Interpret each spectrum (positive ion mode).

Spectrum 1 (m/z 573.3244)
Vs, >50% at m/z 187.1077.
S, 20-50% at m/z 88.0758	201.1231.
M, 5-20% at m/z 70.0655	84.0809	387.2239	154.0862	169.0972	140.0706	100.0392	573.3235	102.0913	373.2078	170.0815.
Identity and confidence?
C25H44N6O9, seen as [M+H]+. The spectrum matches 1,11,21-trihydroxy-1,6,11,16,21,26-hexazacyclohentriacontane-2,5,12,15,22,25-hexone, O=C1CCC(=O)N(O)CCCCCNC(=O)CCC(=O)N(O)CCCCNC(=O)CCC(=O)N(O)CCCCN1 (MSI level 2). Retention 0.6 min.
Peaks:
- 573.3235 C25H45N6O9+ precursor
- 387.2239 C17H31N4O6+ (loss of C8H14N2O3)
- 373.2078 C16H29N4O6+
- 201.1231 C9H17N2O3+
- 187.1077 C8H15N2O3+
- 170.0815 C8H12NO3+
- 169.0972 C8H13N2O2+
- 154.0862 C8H12NO2+
- 140.0706 C7H10NO2+
- 102.0913 C5H12NO+
- 100.0392 C4H6NO2+
- 88.0758 C4H10NO+
- 84.0809 C5H10N+
- 70.0655 C4H8N+

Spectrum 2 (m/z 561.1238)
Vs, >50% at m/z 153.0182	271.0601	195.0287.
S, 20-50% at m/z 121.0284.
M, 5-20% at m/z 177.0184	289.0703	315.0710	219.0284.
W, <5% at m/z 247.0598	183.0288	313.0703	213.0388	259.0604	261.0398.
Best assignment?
[M+H]+ of C26H24O14; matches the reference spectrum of O=C(OC1C(c2c(O)cc(O)c(C(=O)c3ccc(O)cc3)c2O)OC(CO)C(O)C1O)c1cc(O)c(O)c(O)c1. Retention 0.6 min.
Peaks:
- 313.0703 C17H13O6+
- 289.0703 C15H13O6+
- 271.0601 C15H11O5+
- 261.0398 C13H9O6+
- 259.0604 C14H11O5+
- 247.0598 C13H11O5+ from *c1c(O)cc(O)c(C(=O)c2ccc(O)cc2)c1O
- 219.0284 C11H7O5+
- 213.0388 C9H9O6+
- 195.0287 C9H7O5+
- 183.0288 C8H7O5+
- 177.0184 C9H5O4+
- 153.0182 C7H5O4+ from *C(=O)c1cc(O)c(O)c(O)c1
- 121.0284 C7H5O2+ from *C(=O)c1ccc(O)cc1

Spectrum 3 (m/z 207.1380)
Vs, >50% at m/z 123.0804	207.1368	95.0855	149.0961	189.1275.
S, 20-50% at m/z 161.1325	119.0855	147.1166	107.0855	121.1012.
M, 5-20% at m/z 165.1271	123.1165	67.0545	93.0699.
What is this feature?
Ion formula C13H19O2+; adduct and structure open. Retention 0.7 min.
Candidates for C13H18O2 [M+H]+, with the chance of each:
- 4-Oxo-b-ionone, CC(=O)C=CC1=C(C)C(=O)CCC1(C)C (0.08)
- 3,5,5-trimethyl-4-[(E)-3-oxobut-1-enyl]cyclohex-2-en-1-one, CC(=O)C=CC1C(C)=CC(=O)CC1(C)C (0.05)
- something else (0.87)
Peaks:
- 207.1368 C13H19O2+ precursor
- 189.1275 C13H17O+ (loss of H2O)
- 165.1271 C11H17O+ (loss of C2H2O)
- 161.1325 C12H17+ (loss of CH2O2)
- 149.0961 C10H13O+ (loss of C3H6O)
- 147.1166 C11H15+ (loss of C2H4O2)
- 123.1165 C9H15+ (loss of C4H4O2)
- 123.0804 C8H11O+ (loss of C5H8O)
- 121.1012 C9H13+ (loss of C4H6O2)
- 119.0855 C9H11+ (loss of C4H8O2)
- 107.0855 C8H11+ (loss of C5H8O2)
- 95.0855 C7H11+ (loss of C6H8O2)
- 93.0699 C7H9+ (loss of C6H10O2)
- 67.0545 C5H7+ (loss of C8H12O2)

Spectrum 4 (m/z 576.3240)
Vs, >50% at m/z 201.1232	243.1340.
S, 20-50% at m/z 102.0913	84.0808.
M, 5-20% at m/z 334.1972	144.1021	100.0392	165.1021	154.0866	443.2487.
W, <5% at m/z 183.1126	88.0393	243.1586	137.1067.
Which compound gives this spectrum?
Level 2: MFO-1 | C25H45N5O10 | [M+H]+ | CC(=O)N(O)CCCCCNC(=O)CCC(=O)N(O)CCCCCNC(=O)CCC(=O)N(O)CCCCC(=O)O. Retention 0.7 min.
Peaks:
- 443.2487 C20H35N4O7+ (loss of C5H11NO3)
- 334.1972 C14H28N3O6+ from *N(O)CCCCCNC(=O)CCC(=O)N(O)CCCCC(=O)O
- 243.1340 C11H19N2O4+ from *C(=O)CCC(=O)NCCCCCN(O)C(C)=O
- 201.1232 C9H17N2O3+ from *CC(=O)NCCCCCN(O)C(C)=O
- 183.1126 C9H15N2O2+
- 165.1021 C9H13N2O+
- 154.0866 C8H12NO2+
- 144.1021 C7H14NO2+ from *CCCCCN(O)C(C)=O
- 137.1067 C8H13N2+
- 102.0913 C5H12NO+
- 100.0392 C4H6NO2+
- 88.0393 C3H6NO2+
- 84.0808 C5H10N+

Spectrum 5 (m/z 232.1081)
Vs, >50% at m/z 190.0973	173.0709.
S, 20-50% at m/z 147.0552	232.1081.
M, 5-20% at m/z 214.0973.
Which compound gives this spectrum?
Likely formula C12H13N3O2 ([M+H]+, ion C12H14N3O2+). Retention 0.7 min.
Candidates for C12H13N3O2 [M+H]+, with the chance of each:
- N-[1-(4-oxo-3H-quinazolin-2-yl)ethyl]acetamide, CC(=O)NC(C)c1nc2ccccc2c(=O)[nH]1 (0.12)
- something else (0.88)
Peaks:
- 232.1081 C12H14N3O2+ precursor
- 214.0973 C12H12N3O+ (loss of H2O)
- 190.0973 C10H12N3O+ (loss of C2H2O)
- 173.0709 C10H9N2O+ (loss of C2H5NO)
- 147.0552 C8H7N2O+ (loss of C4H7NO)

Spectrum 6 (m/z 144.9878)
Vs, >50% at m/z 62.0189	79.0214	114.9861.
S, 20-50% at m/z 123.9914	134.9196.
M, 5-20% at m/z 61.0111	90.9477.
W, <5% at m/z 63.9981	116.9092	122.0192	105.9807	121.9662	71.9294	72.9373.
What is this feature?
Unassigned. Retention 0.8 min.

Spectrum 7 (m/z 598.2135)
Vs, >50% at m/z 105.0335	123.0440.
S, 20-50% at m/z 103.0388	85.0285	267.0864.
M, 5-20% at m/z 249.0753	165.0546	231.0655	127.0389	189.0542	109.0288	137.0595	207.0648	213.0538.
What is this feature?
Level 2: C27H32O14 | [M+NH4]+ | O=C(OCC1OC(Oc2ccc(O)cc2COC(=O)C2(O)C(O)CCC(O)C2O)C(O)C(O)C1O)c1ccccc1 A positional isomer or stereoisomer could give the same spectrum. Retention 1.2 min.
Peaks:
- 267.0864 C13H15O6+
- 249.0753 C13H13O5+
- 231.0655 C13H11O4+
- 213.0538 C13H9O3+
- 207.0648 C11H11O4+
- 189.0542 C11H9O3+
- 165.0546 C9H9O3+
- 137.0595 C8H9O2+
- 127.0389 C6H7O3+
- 123.0440 C7H7O2+
- 109.0288 C6H5O2+
- 105.0335 C7H5O+
- 103.0388 C4H7O3+
- 85.0285 C4H5O2+

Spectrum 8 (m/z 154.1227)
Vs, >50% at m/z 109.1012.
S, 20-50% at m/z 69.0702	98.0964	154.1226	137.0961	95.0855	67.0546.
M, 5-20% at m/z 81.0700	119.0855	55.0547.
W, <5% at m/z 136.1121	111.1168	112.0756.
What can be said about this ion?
Likely formula C9H15NO ([M+H]+, ion C9H16NO+). Retention 1.4 min.
Peaks:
- 154.1226 C9H16NO+ precursor
- 137.0961 C9H13O+ (loss of NH3)
- 136.1121 C9H14N+ (loss of H2O)
- 119.0855 C9H11+ (loss of H2O + NH3)
- 111.1168 C8H15+ (loss of HNCO)
- 109.1012 C8H13+ (loss of CH3NO)
- 98.0964 C6H12N+ (loss of C3H4O)
- 95.0855 C7H11+ (loss of C2H5NO)
- 81.0700 C6H9+ (loss of C3H7NO)
- 69.0702 C5H9+ (loss of C4H7NO)
- 67.0546 C5H7+ (loss of C4H9NO)
- 55.0547 C4H7+ (loss of C5H9NO)

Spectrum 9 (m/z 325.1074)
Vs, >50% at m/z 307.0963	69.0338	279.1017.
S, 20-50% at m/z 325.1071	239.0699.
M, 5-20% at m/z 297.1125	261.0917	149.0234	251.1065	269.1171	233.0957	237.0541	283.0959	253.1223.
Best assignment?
Ion formula C19H17O5+; adduct and structure open. Retention 1.6 min.
Peaks:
- 325.1071 C19H17O5+ precursor
- 307.0963 C19H15O4+ (loss of H2O)
- 297.1125 C18H17O4+ (loss of CO)
- 283.0959 C17H15O4+ (loss of C2H2O)
- 279.1017 C18H15O3+ (loss of CH2O2)
- 269.1171 C17H17O3+ (loss of C2O2)
- 261.0917 C18H13O2+ (loss of CH2O2 + H2O)
- 253.1223 C17H17O2+ (loss of C2O3)
- 251.1065 C17H15O2+ (loss of C2H2O3)
- 239.0699 C15H11O3+ (loss of C4H6O2)
- 237.0541 C15H9O3+ (loss of C4H8O2)
- 233.0957 C17H13O+ (loss of C2H4O4)
- 149.0234 C8H5O3+ (loss of C11H12O2)
- 69.0338 C4H5O+

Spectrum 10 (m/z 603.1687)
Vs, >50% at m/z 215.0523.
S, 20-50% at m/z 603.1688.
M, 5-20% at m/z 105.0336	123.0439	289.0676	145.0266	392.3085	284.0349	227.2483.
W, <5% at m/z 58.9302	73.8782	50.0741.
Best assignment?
C27H32O14, [M+Na]+: O=C(OCC1OC(Oc2ccc(O)cc2COC(=O)C2(O)C(O)CCC(O)C2O)C(O)C(O)C1O)c1ccccc1 or an isomer (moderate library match). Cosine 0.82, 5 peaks. Retention 1.6 min.
Peaks:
- 603.1688 C27H32NaO14+ precursor
- 289.0676 C13H14NaO6+
- 215.0523 C7H12NaO6+
- 145.0266 C7H6NaO2+
- 123.0439 C7H7O2+
- 105.0336 C7H5O+

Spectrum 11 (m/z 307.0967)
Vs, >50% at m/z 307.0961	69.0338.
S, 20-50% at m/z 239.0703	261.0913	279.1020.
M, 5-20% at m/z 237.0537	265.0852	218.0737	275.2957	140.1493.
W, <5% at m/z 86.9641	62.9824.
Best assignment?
Ion formula C19H15O4+; adduct and structure open. Retention 1.6 min.
Peaks:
- 307.0961 C19H15O4+ precursor
- 279.1020 C18H15O3+ (loss of CO)
- 265.0852 C17H13O3+ (loss of C2H2O)
- 261.0913 C18H13O2+ (loss of CH2O2)
- 239.0703 C15H11O3+ (loss of C4H4O)
- 237.0537 C15H9O3+ (loss of C4H6O)
- 69.0338 C4H5O+

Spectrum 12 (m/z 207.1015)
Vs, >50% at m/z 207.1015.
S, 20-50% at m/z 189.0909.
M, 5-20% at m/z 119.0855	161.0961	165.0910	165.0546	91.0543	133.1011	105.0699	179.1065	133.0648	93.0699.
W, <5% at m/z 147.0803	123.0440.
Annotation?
Ion formula C12H15O3+; adduct and structure open. Retention 2.4 min.
Peaks:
- 207.1015 C12H15O3+ precursor
- 189.0909 C12H13O2+ (loss of H2O)
- 179.1065 C11H15O2+ (loss of CO)
- 165.0910 C10H13O2+ (loss of C2H2O)
- 165.0546 C9H9O3+ (loss of C3H6)
- 161.0961 C11H13O+ (loss of CH2O2)
- 147.0803 C10H11O+ (loss of C2H4O2)
- 133.1011 C10H13+ (loss of C2H2O3)
- 133.0648 C9H9O+ (loss of C3H6O2)
- 123.0440 C7H7O2+ (loss of C5H8O)
- 119.0855 C9H11+ (loss of C3H4O3)
- 105.0699 C8H9+ (loss of C4H6O3)
- 93.0699 C7H9+ (loss of C5H6O3)
- 91.0543 C7H7+ (loss of C5H8O3)

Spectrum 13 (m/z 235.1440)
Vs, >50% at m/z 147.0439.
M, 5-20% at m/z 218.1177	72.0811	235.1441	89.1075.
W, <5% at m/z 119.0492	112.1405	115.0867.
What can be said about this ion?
Ion formula C13H19N2O2+; adduct and structure open. Likely class: Cinnamic acids and derivatives. Retention 2.4 min.
Peaks:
- 235.1441 C13H19N2O2+ precursor
- 218.1177 C13H16NO2+ (loss of NH3)
- 147.0439 C9H7O2+ (loss of C4H12N2)
- 119.0492 C8H7O+ (loss of C5H12N2O)
- 89.1075 C4H13N2+ (loss of C9H6O2)
- 72.0811 C4H10N+ (loss of C9H9NO2)

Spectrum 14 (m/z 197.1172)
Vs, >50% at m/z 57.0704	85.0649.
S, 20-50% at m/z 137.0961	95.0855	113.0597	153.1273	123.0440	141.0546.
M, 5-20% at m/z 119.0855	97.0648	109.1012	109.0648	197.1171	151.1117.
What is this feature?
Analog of 2-((1S)-1-Hydroxypentyl)-4-methoxy-2,3-dihydropyran-6-one (CCCCC(O)C1CC(OC)=CC(=O)O1); mass difference -18.0106, -H2O. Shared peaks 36, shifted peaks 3. Ion formula C11H17O3+. Suggests water lost: an anhydro form, or an in-source dehydration ion of the same compound. Retention 2.8 min.
Peaks:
- 197.1171 C11H17O3+ precursor
- 153.1273 C10H17O+ (loss of CO2)
- 151.1117 C10H15O+ (loss of CH2O2)
- 141.0546 C7H9O3+ (loss of C4H8)
- 137.0961 C9H13O+ (loss of C2H4O2)
- 123.0440 C7H7O2+ (loss of C4H10O)
- 119.0855 C9H11+ (loss of C2H6O3)
- 113.0597 C6H9O2+ (loss of C5H8O)
- 109.1012 C8H13+ (loss of C3H4O3)
- 109.0648 C7H9O+ (loss of C4H8O2)
- 97.0648 C6H9O+ (loss of C5H8O2)
- 95.0855 C7H11+ (loss of C4H6O3)
- 85.0649 C5H9O+ (loss of C6H8O2)
- 57.0704 C4H9+ (loss of C7H8O3)

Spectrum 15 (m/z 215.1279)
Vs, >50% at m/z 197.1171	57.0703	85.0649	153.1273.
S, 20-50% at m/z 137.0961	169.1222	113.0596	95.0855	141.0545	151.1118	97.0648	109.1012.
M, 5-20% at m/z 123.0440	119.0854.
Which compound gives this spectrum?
Likely formula C11H18O4 ([M+H]+, ion C11H19O4+). Retention 2.8 min.
Candidates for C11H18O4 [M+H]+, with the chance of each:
- 2-((1S)-1-Hydroxypentyl)-4-methoxy-2,3-dihydropyran-6-one, CCCCC(O)C1CC(OC)=CC(=O)O1 (0.24)
- COC1=C(C(O)C(C)(C)C)C(=O)OC1C (0.04)
- COC1=CC(=O)OC(C(O)CC(C)C)C1 (in silico) (0.04)
- something else (0.68)
Peaks:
- 197.1171 C11H17O3+ (loss of H2O)
- 169.1222 C10H17O2+ (loss of CH2O2)
- 153.1273 C10H17O+ (loss of CH2O3)
- 151.1118 C10H15O+ (loss of CH2O2 + H2O)
- 141.0545 C7H9O3+ (loss of C4H10O)
- 137.0961 C9H13O+ (loss of C2H6O3)
- 119.0854 C9H11+ (loss of C2H8O4)
- 113.0596 C6H9O2+ (loss of C5H10O2)
- 109.1012 C8H13+ (loss of C3H6O4)
- 97.0648 C6H9O+ (loss of C5H10O3)
- 95.0855 C7H11+ (loss of C4H8O4)
- 85.0649 C5H9O+ (loss of C6H10O3)
- 57.0703 C4H9+ (loss of C7H10O4)

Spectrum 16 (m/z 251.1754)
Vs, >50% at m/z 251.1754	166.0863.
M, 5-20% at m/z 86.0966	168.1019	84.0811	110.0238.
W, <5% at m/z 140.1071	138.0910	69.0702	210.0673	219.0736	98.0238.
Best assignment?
Likely formula C14H22N2O2 ([M+H]+, ion C14H23N2O2+). Retention 2.9 min.
Candidates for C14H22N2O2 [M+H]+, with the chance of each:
- 1,4-di(piperidin-1-yl)but-2-ene-1,4-dione, O=C(C=CC(=O)N1CCCCC1)N1CCCCC1 (0.44)
- 1,4-bis(2-methylpyrrolidin-1-yl)but-2-ene-1,4-dione, CC1CCCN1C(=O)C=CC(=O)N1CCCC1C (0.05)
- something else (0.51)
Peaks:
- 251.1754 C14H23N2O2+ precursor
- 168.1019 C9H14NO2+ (loss of C5H9N)
- 166.0863 C9H12NO2+ (loss of C5H11N)
- 140.1071 C8H14NO+ (loss of C6H9NO)
- 110.0238 C5H4NO2+ (loss of C9H19N)
- 86.0966 C5H12N+ (loss of C9H11NO2)
- 84.0811 C5H10N+ (loss of C9H13NO2)

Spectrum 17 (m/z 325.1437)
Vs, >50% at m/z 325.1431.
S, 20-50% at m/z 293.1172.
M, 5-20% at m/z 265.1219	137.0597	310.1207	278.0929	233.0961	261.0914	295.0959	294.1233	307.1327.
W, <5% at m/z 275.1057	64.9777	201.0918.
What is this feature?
Ion formula C20H21O4+; adduct and structure open. Retention 3.1 min.
Peaks:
- 325.1431 C20H21O4+ precursor
- 310.1207 C19H18O4+•
- 307.1327 C20H19O3+ (loss of H2O)
- 295.0959 C18H15O4+ (loss of C2H6)
- 293.1172 C19H17O3+ (loss of CH4O)
- 278.0929 C18H14O3+•
- 275.1057 C19H15O2+ (loss of CH6O2)
- 265.1219 C18H17O2+ (loss of C2H4O2)
- 261.0914 C18H13O2+ (loss of C2H8O2)
- 233.0961 C17H13O+ (loss of C3H8O3)
- 201.0918 C13H13O2+ (loss of C7H8O2)
- 137.0597 C8H9O2+ (loss of C12H12O2)

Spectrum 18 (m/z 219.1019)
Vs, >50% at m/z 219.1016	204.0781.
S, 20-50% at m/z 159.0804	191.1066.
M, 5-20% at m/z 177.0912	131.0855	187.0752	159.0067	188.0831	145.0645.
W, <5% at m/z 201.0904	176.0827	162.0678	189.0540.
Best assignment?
Ion formula C13H15O3+; adduct and structure open. Retention 3.1 min.
Peaks:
- 219.1016 C13H15O3+ precursor
- 204.0781 C12H12O3+•
- 201.0904 C13H13O2+ (loss of H2O)
- 191.1066 C12H15O2+ (loss of CO)
- 188.0831 C12H12O2+•
- 187.0752 C12H11O2+ (loss of CH4O)
- 177.0912 C11H13O2+ (loss of C2H2O)
- 159.0804 C11H11O+ (loss of C2H4O2)
- 145.0645 C10H9O+ (loss of C3H6O2)
- 131.0855 C10H11+ (loss of C3H4O3)

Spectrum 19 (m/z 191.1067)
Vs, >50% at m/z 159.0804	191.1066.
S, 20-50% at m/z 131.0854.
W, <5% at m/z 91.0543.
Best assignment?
Ion formula C12H15O2+; adduct and structure open. Retention 3.1 min.
Peaks:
- 191.1066 C12H15O2+ precursor
- 159.0804 C11H11O+ (loss of CH4O)
- 131.0854 C10H11+ (loss of C2H4O2)

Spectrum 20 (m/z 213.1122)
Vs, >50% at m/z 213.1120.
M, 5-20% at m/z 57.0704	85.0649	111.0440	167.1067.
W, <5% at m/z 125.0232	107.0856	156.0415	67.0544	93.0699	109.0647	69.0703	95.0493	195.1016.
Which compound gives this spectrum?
Likely formula C11H16O4 ([M+H]+, ion C11H17O4+). Retention 3.2 min.
Candidates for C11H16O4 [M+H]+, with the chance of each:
- CCCCC(O)c1cc(OC)cc(=O)o1 (0.45)
- something else (0.55)
Peaks:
- 213.1120 C11H17O4+ precursor
- 195.1016 C11H15O3+ (loss of H2O)
- 167.1067 C10H15O2+ (loss of CH2O2)
- 156.0415 C7H8O4+•
- 125.0232 C6H5O3+ (loss of C5H12O)
- 111.0440 C6H7O2+ (loss of C5H10O2)
- 109.0647 C7H9O+ (loss of C4H8O3)
- 107.0856 C8H11+ (loss of C3H6O4)
- 95.0493 C6H7O+ (loss of C5H10O3)
- 93.0699 C7H9+ (loss of C4H8O4)
- 85.0649 C5H9O+ (loss of C6H8O3)
- 69.0703 C5H9+ (loss of C6H8O4)
- 67.0544 C5H7+ (loss of C6H10O4)
- 57.0704 C4H9+ (loss of C7H8O4)

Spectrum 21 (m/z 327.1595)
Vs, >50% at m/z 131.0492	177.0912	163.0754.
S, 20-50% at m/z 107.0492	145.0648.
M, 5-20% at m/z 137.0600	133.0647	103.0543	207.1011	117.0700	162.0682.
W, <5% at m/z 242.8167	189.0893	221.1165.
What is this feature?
Ion formula C20H23O4+; adduct and structure open. Retention 3.9 min.
Peaks:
- 207.1011 C12H15O3+ (loss of C8H8O)
- 177.0912 C11H13O2+ (loss of C9H10O2)
- 163.0754 C10H11O2+ (loss of C10H12O2)
- 145.0648 C10H9O+ (loss of C10H14O3)
- 137.0600 C8H9O2+ (loss of C12H14O2)
- 133.0647 C9H9O+ (loss of C11H14O3)
- 131.0492 C9H7O+ (loss of C11H16O3)
- 117.0700 C9H9+
- 107.0492 C7H7O+
- 103.0543 C8H7+

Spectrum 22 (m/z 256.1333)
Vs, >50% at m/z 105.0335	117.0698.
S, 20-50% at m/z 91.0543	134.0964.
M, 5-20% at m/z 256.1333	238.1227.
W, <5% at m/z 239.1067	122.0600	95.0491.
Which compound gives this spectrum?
Neutral formula C16H17NO2 ([M+H]+); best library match N-Benzoyl-L-phenylalaninol, SMILES c1ccccc1C(=O)NC(CO)Cc1ccccc1. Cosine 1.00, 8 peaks. Retention 3.9 min.
Peaks:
- 256.1333 C16H18NO2+ precursor
- 239.1067 C16H15O2+ (loss of NH3)
- 238.1227 C16H16NO+ (loss of H2O)
- 134.0964 C9H12N+ (loss of C7H6O2)
- 122.0600 C7H8NO+ from *NC(=O)c1ccccc1
- 117.0698 C9H9+ (loss of C7H9NO2)
- 105.0335 C7H5O+ benzoyl
- 95.0491 C6H7O+ (loss of C10H11NO)
- 91.0543 C7H7+ benzyl/tropylium

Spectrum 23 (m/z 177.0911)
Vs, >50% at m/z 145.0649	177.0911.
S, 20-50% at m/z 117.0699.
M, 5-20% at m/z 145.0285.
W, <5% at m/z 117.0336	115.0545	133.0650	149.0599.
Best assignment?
Ion formula C11H13O2+; adduct and structure open. Retention 3.9 min.
Peaks:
- 177.0911 C11H13O2+ precursor
- 145.0649 C10H9O+ (loss of CH4O)
- 117.0699 C9H9+ (loss of C2H4O2)
- 117.0336 C8H5O+ (loss of C3H8O)
- 115.0545 C9H7+ (loss of C2H6O2)

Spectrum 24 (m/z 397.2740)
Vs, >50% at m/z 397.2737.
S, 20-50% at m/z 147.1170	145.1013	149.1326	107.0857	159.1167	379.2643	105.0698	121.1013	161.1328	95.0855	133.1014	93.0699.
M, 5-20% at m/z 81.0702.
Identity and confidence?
Ion formula C26H37O3+; adduct and structure open. Retention 4.2 min.
Peaks:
- 397.2737 C26H37O3+ precursor
- 379.2643 C26H35O2+ (loss of H2O)
- 161.1328 C12H17+
- 159.1167 C12H15+
- 149.1326 C11H17+
- 147.1170 C11H15+
- 145.1013 C11H13+
- 133.1014 C10H13+
- 121.1013 C9H13+
- 107.0857 C8H11+
- 105.0698 C8H9+
- 95.0855 C7H11+
- 93.0699 C7H9+
- 81.0702 C6H9+

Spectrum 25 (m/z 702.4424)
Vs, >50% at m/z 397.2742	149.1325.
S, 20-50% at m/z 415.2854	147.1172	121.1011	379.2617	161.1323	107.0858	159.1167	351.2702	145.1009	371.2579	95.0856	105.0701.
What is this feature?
C36H60O12, [M+NH4]+, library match (level 2). SMILES CC(CC(O)C(O)C(C)(C)O)C1CCC2(C)C3CCC4C(C)(C(=O)OC5OC(CO)C(O)C(O)C5O)C(O)CC(O)C45CC35CCC12C No standard was run, so an isomer is possible. Retention 4.2 min.
Peaks:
- 371.2579 C24H35O3+
- 161.1323 C12H17+
- 159.1167 C12H15+
- 149.1325 C11H17+
- 147.1172 C11H15+
- 145.1009 C11H13+
- 121.1011 C9H13+
- 107.0858 C8H11+
- 105.0701 C8H9+
- 95.0856 C7H11+

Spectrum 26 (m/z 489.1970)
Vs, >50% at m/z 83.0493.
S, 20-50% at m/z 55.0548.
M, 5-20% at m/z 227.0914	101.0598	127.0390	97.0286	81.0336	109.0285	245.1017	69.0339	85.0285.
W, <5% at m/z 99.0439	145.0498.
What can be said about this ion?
Ion formula C22H33O12+; adduct and structure open. Retention 4.2 min.
Peaks:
- 245.1017 C11H17O6+
- 227.0914 C11H15O5+
- 127.0390 C6H7O3+
- 109.0285 C6H5O2+
- 101.0598 C5H9O2+
- 97.0286 C5H5O2+
- 85.0285 C4H5O2+
- 83.0493 C5H7O+
- 81.0336 C5H5O+
- 69.0339 C4H5O+
- 55.0548 C4H7+

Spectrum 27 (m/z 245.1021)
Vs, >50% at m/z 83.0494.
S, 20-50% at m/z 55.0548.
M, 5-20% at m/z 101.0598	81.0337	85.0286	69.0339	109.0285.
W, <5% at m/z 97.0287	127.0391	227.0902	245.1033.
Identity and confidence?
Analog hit: 2-methyl-3-[(2S,3R,4S,5S,6R)-3,4,5-trihydroxy-6-(hydroxymethyl)oxan-2-yl]oxypyran-4-one | Cc1occc(=O)c1OC1OC(CO)C(O)C(O)C1O | [M+H]+ | delta -43.9898 | -CO2. (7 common, 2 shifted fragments) So [M+H]+ of C11H16O6. Reads as a carboxyl group missing. The link is tentative. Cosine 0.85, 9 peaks. Retention 4.3 min.
Peaks:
- 245.1033 C11H17O6+ precursor
- 127.0391 C6H7O3+ (loss of C5H10O3)
- 109.0285 C6H5O2+ (loss of C5H12O4)
- 101.0598 C5H9O2+ (loss of C6H8O4)
- 97.0287 C5H5O2+ (loss of C6H12O4)
- 85.0286 C4H5O2+ (loss of C7H12O4)
- 83.0494 C5H7O+ (loss of C6H10O5)
- 81.0337 C5H5O+ (loss of C6H12O5)
- 69.0339 C4H5O+ (loss of C7H12O5)

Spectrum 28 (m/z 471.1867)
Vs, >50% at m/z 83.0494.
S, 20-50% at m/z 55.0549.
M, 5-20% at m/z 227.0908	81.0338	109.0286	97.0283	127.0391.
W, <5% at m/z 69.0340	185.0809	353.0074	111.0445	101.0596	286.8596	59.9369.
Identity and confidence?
Ion formula C22H31O11+; adduct and structure open. Retention 4.3 min.
Peaks:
- 227.0908 C11H15O5+
- 185.0809 C9H13O4+
- 127.0391 C6H7O3+
- 109.0286 C6H5O2+
- 97.0283 C5H5O2+
- 83.0494 C5H7O+
- 81.0338 C5H5O+
- 69.0340 C4H5O+
- 55.0549 C4H7+

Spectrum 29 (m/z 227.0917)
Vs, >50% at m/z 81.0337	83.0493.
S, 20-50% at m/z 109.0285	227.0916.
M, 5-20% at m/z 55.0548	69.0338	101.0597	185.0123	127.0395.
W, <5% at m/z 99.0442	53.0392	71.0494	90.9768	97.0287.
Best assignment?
Ion formula C11H15O5+; adduct and structure open. Retention 4.3 min.
Peaks:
- 227.0916 C11H15O5+ precursor
- 127.0395 C6H7O3+ (loss of C5H8O2)
- 109.0285 C6H5O2+ (loss of C5H10O3)
- 101.0597 C5H9O2+ (loss of C6H6O3)
- 99.0442 C5H7O2+ (loss of C6H8O3)
- 83.0493 C5H7O+ (loss of C6H8O4)
- 81.0337 C5H5O+ (loss of C6H10O4)
- 69.0338 C4H5O+ (loss of C7H10O4)
- 55.0548 C4H7+ (loss of C7H8O5)
- 53.0392 C4H5+ (loss of C7H10O5)

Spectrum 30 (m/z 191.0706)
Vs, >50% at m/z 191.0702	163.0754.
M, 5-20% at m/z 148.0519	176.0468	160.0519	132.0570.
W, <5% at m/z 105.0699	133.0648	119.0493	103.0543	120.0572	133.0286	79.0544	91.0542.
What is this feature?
Level 2: 3,4-Dimethoxycinnamic acid | C11H12O4 | [M+H-H2O]+ | COc1ccc(C=CC(=O)O)cc1OC. Retention 4.6 min.
Peaks:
- 191.0702 C11H11O3+ precursor
- 176.0468 C10H8O3+•
- 163.0754 C10H11O2+ (loss of CO)
- 160.0519 C10H8O2+•
- 148.0519 C9H8O2+•
- 133.0648 C9H9O+ (loss of C2H2O2)
- 133.0286 C8H5O2+ (loss of C3H6O)
- 119.0493 C8H7O+ (loss of C3H4O2)
- 105.0699 C8H9+ (loss of C3H2O3)
- 103.0543 C8H7+ (loss of C3H4O3)
- 79.0544 C6H7+ (loss of C5H4O3)

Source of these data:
Mass spectrometer: Q Exactive
Preparation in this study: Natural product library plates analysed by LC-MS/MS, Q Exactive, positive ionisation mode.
Method: Q Exactive, positive mode
Material: natural product library plate
Data set: NIH NPAC ACONN Natural Products - Q-Exactive - Positive
Keywords: Natural Products
